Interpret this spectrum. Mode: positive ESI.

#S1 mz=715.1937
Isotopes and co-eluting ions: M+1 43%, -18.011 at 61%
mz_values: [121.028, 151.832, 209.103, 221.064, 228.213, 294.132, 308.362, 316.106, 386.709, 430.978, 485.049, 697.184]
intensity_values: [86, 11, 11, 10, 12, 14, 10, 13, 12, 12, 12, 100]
assignment: ["C7H5O2+", null, null, null, null, null, null, null, null, "C15H6BrF2N8O+", "C21H16BrF2N6O+", "C32H33BrF3N8O2+"]
Call: Ion C32H35BrF3N8O3+; neutral C32H34BrF3N8O3, RDBE 18; structure open. Observed at 996 s. Collision energy 25.

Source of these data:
Species: Hevea pauciflora
Instrument: Thermo LTQ XL
Sample metadata: material: latex; method: positive mode, reversed phase C18; chromatography: Reversed phase; CERI L-column3 C18 Metal-Free column (100 x 2mm, 2µm); species: H. pauciflora; sample source: Latex
Title: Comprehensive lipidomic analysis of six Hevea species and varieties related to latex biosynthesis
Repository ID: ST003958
